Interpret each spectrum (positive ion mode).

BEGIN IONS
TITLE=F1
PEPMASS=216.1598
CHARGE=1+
86.0960 19 C5H12N+ (C6H10O3 lost)
128.1067 36 C7H14NO+ from *CN(CCCC)C(C)=O
170.1172 100 C9H16NO2+ (C2H6O lost)
174.1485 10 C9H20NO2+ (C2H2O lost)
198.2214 52
216.1591 7 C11H22NO3+ (precursor)
END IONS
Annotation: [M+H]+ of C11H21NO3: Ethyl 3-(N-butylacetamido)propionate, CCCCN(CCC(=O)OCC)C(C)=O. Retention 368 s.
Candidates for C11H21NO3 [M+H]+, with the chance of each: 0.92 Ethyl 3-(N-butylacetamido)propionate, CCCCN(CCC(=O)OCC)C(C)=O | 0.08 something else

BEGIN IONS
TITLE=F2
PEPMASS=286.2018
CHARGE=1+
60.0805 5 C3H10N+
85.0280 75 C4H5O2+
86.0312 3
97.1007 5 C7H13+ (C8H15NO4 lost)
125.0957 4 C8H13O+ (C7H15NO3 lost)
144.1015 4 C7H14NO2+ (C8H14O2 lost)
227.1275 38 C12H19O4+ (C3H9N lost)
228.1308 5
286.2011 100 C15H28NO4+ (precursor)
END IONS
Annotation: The ion is C15H28NO4+. Retention 336 s.

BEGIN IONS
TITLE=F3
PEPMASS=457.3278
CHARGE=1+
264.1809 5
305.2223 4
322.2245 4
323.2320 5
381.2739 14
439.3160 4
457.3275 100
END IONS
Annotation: No confident match or formula. Retention 333 s.

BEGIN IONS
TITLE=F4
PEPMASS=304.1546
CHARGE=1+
182.1171 100 C10H16NO2+ from *C1CC2CCC(C1C(=O)OC)N2C
183.1204 11
203.0698 3
304.1538 83 C17H22NO4+ (precursor)
END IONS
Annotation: C17H21NO4, seen as [M+H]+. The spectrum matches Cocaine, COC(=O)C1C(OC(=O)c2ccccc2)CC2CCC1N2C (MSI level 2). Retention 312 s.

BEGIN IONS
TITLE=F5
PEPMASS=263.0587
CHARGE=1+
210.0787 1
245.0475 32 C13H10ClN2O+ (H2O lost)
246.0508 4
263.0582 100 C13H12ClN2O2+ (precursor)
END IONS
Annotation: [M+H]+ of C13H11ClN2O2: Clonixin, Cc1c(Cl)cccc1Nc1ncccc1C(=O)O. Retention 354 s.
Candidates for C13H11ClN2O2 [M+H]+, with the chance of each: 0.94 Clonixin, Cc1c(Cl)cccc1Nc1ncccc1C(=O)O | 0.06 something else

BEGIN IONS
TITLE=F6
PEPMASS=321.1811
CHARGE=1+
108.0804 13 C7H10N+
126.0910 32 C7H12NO+ (C10H13NO3 lost)
150.0910 46 C9H12NO+ (C8H13NO3 lost)
168.1015 100 C9H14NO2+ (C8H11NO2 lost)
178.0858 63 C10H12NO2+ (C7H13NO2 lost)
196.0964 33 C10H14NO3+ (C7H11NO lost)
261.1595 8 C15H21N2O2+ (C2H4O2 lost)
275.1750 43 C16H23N2O2+ (CH2O2 lost)
293.1855 8 C16H25N2O3+ (CO lost)
303.1697 22 C17H23N2O3+ (H2O lost)
END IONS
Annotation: Likely formula C17H24N2O4 ([M+H]+, ion C17H25N2O4+). Retention 315 s.

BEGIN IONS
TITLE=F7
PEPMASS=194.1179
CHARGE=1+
97.1008 7 C7H13+ (C4H3NO2 lost)
98.0596 3 C5H8NO+ (C6H8O lost)
109.0644 1 C7H9O+ (C4H7NO lost)
121.1008 1
124.1117 11 C8H14N+ (C3H2O2 lost)
138.1274 19 C9H16N+ (C2O2 lost)
148.1115 1
152.1067 11 C9H14NO+ (C2H2O lost)
166.1223 30 C10H16NO+ (CO lost)
194.1172 100 C11H16NO2+ (precursor)
END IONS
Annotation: The ion is C11H16NO2+. Retention 346 s.

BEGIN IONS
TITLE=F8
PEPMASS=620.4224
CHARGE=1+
87.0436 13 C4H7O2+
89.0592 100 C4H9O2+
103.0749 23 C5H11O2+
133.0855 98 C6H13O3+
147.1011 25 C7H15O3+
177.1115 17 C8H17O4+
194.1172 22 C11H16NO2+
238.0674 13
292.1172 24 C15H18NO5+
417.2008 14
END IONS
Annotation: The ion is C28H62NO13+. Retention 325 s.

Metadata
Source given for the study: environmental samples
Acquired on: LTQ Orbitrap Elite
Study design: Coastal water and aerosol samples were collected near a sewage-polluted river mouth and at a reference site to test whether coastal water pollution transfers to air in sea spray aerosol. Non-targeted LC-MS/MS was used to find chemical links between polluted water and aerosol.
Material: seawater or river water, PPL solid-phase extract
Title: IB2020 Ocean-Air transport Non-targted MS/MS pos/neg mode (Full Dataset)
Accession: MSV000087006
